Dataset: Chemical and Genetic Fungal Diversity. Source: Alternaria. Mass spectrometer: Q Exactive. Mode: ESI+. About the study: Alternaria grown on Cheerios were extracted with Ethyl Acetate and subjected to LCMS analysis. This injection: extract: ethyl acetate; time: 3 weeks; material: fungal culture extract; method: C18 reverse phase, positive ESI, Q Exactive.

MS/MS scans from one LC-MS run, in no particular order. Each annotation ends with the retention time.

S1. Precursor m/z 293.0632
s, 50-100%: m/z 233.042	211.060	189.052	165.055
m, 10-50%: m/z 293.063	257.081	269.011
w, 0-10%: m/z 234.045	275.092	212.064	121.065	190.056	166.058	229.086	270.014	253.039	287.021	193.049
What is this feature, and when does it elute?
C12H14NaO7+; most likely C12H14O7 as [M+Na]+. No structure assigned. Estimated probability 0.99. RT = 2.69 min.
Peaks: m/z 121.065 C8H9O+; m/z 165.055 C9H9O3+; m/z 189.052 C9H10NaO3+; m/z 211.060 C10H11O5+; m/z 233.042 C10H10NaO5+; m/z 293.063 C12H14NaO7+ (precursor)

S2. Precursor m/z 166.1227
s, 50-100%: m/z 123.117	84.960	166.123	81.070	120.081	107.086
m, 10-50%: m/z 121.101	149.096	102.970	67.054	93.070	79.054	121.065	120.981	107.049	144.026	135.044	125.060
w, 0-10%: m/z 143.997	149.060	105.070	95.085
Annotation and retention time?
The ion is C10H16NO+. Estimated probability 0.99. RT = 2.77 min.
Peaks: m/z 67.054 C5H7+; m/z 79.054 C6H7+; m/z 81.070 C6H9+; m/z 93.070 C7H9+; m/z 95.085 C7H11+; m/z 105.070 C8H9+; m/z 107.049 C7H7O+; m/z 107.086 C8H11+; m/z 120.081 C8H10N+; m/z 121.065 C8H9O+; m/z 121.101 C9H13+; m/z 123.117 C9H15+; m/z 149.096 C10H13O+; m/z 166.123 C10H16NO+ (precursor)

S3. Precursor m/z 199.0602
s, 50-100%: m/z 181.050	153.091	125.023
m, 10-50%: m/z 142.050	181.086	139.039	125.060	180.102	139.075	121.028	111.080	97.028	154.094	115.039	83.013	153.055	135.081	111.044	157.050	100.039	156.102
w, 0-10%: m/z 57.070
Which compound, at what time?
C9H11O5+; most likely C9H10O5 as [M+H]+. No structure assigned. Estimated probability 0.97. RT = 1.80 min.
Peaks: m/z 83.013 C4H3O2+; m/z 97.028 C5H5O2+; m/z 111.044 C6H7O2+; m/z 111.080 C7H11O+; m/z 115.039 C5H7O3+; m/z 121.028 C7H5O2+; m/z 125.023 C6H5O3+; m/z 125.060 C7H9O2+; m/z 139.039 C7H7O3+; m/z 153.055 C8H9O3+; m/z 157.050 C7H9O4+; m/z 181.050 C9H9O4+

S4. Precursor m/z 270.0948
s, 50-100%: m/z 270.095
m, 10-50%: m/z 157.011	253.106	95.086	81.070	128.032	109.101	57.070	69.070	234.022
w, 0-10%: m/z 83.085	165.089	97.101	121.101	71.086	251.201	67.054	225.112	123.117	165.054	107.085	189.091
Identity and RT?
The ion is C10H17NNaO6+. Another ion of the same compound would help confirm this. Estimated probability 0.95. RT = 1.88 min.
Peaks: m/z 57.070 C4H9+; m/z 67.054 C5H7+; m/z 69.070 C5H9+; m/z 71.086 C5H11+; m/z 81.070 C6H9+; m/z 83.085 C6H11+; m/z 95.086 C7H11+; m/z 97.101 C7H13+; m/z 107.085 C8H11+; m/z 109.101 C8H13+; m/z 121.101 C9H13+; m/z 123.117 C9H15+; m/z 128.032 C3H7NNaO3+; m/z 157.011 C4H6NaO5+; m/z 165.054 C9H9O3+; m/z 165.089 C8H14NaO2+; m/z 270.095 C10H17NNaO6+ (precursor)

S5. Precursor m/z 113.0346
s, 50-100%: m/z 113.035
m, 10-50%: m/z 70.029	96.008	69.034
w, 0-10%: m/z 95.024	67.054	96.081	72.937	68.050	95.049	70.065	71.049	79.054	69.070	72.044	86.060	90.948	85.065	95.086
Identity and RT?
C4H5N2O2+; most likely C4H4N2O2 as [M+H]+. No structure assigned. Estimated probability 1.00. RT = 0.30 min.
Peaks: m/z 70.029 C3H4NO+; m/z 95.024 C4H3N2O+; m/z 96.008 C4H2NO2+; m/z 113.035 C4H5N2O2+ (precursor)
Ranked candidates for C4H4N2O2 [M+H]+: Uracil, O=c1cc[nH]c(=O)[nH]1, p=26%; 4-iminooxazin-3-one, N=c1cco[nH]c1=O, p=6%; none of these, p=68%

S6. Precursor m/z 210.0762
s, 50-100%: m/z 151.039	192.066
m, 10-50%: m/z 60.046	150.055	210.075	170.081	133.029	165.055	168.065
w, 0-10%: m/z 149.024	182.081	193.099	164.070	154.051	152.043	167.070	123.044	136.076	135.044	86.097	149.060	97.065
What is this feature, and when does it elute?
C10H12NO4+; most likely C10H11NO4 as [M+H]+. No structure assigned. Estimated probability 0.87. RT = 1.30 min.
Peaks: m/z 123.044 C7H7O2+; m/z 133.029 C8H5O2+; m/z 135.044 C8H7O2+; m/z 136.076 C8H10NO+; m/z 149.024 C8H5O3+; m/z 150.055 C8H8NO2+; m/z 151.039 C8H7O3+; m/z 154.051 C7H8NO3+; m/z 164.070 C9H10NO2+; m/z 165.055 C9H9O3+; m/z 167.070 C9H11O3+; m/z 168.065 C8H10NO3+; m/z 182.081 C9H12NO3+; m/z 192.066 C10H10NO3+; m/z 210.075 C10H12NO4+ (precursor)

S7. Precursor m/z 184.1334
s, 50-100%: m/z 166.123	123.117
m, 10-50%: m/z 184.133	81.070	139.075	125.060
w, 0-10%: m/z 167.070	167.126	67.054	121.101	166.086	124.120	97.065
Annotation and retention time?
The ion is C10H18NO2+. Estimated probability 1.00. RT = 2.74 min.
Peaks: m/z 67.054 C5H7+; m/z 81.070 C6H9+; m/z 121.101 C9H13+; m/z 123.117 C9H15+; m/z 125.060 C7H9O2+; m/z 139.075 C8H11O2+; m/z 166.123 C10H16NO+; m/z 184.133 C10H18NO2+ (precursor)

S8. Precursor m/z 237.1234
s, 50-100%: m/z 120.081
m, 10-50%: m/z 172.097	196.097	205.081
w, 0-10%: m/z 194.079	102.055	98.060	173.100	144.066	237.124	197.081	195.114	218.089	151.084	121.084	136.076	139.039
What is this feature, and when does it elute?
C12H17N2O3+; most likely C12H16N2O3 as [M+H]+. No structure assigned. Class: Carboxylic acids and derivatives. Estimated probability 0.97. RT = 0.62 min.
Peaks: m/z 98.060 C5H8NO+; m/z 102.055 C4H8NO2+; m/z 120.081 C8H10N+; m/z 144.066 C6H10NO3+; m/z 172.097 C8H14NO3+; m/z 195.114 C10H15N2O2+; m/z 196.097 C10H14NO3+; m/z 237.124 C12H17N2O3+ (precursor)

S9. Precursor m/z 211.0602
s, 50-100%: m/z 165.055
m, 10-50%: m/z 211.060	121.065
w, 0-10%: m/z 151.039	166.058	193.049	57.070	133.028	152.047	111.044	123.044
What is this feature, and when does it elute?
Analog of methyl 4,6-dihydroxy-2,3-dimethylbenzoate (COC(=O)c1c(O)cc(O)c(C)c1C); mass difference +13.9793, +O -H2. So [M+H]+ of C10H10O5. The link is tentative. RT = 0.89 min.
Peaks: m/z 123.044 C7H7O2+; m/z 151.039 C8H7O3+; m/z 165.055 C9H9O3+; m/z 211.060 C10H11O5+ (precursor)

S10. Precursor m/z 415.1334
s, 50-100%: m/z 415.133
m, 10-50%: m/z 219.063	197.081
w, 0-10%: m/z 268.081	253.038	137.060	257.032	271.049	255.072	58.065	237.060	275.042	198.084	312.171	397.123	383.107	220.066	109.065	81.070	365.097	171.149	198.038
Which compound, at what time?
The ion is C16H20N6NaO6+. Another ion of the same compound would help confirm this. Estimated probability 0.90. RT = 2.63 min.
Peaks: m/z 58.065 C3H8N+; m/z 81.070 C6H9+; m/z 109.065 C7H9O+; m/z 137.060 C8H9O2+; m/z 197.081 C10H13O4+; m/z 237.060 C7H10N4NaO4+; m/z 268.081 C11H11N5NaO2+; m/z 383.107 C15H16N6NaO5+; m/z 397.123 C16H18N6NaO5+; m/z 415.133 C16H20N6NaO6+ (precursor)
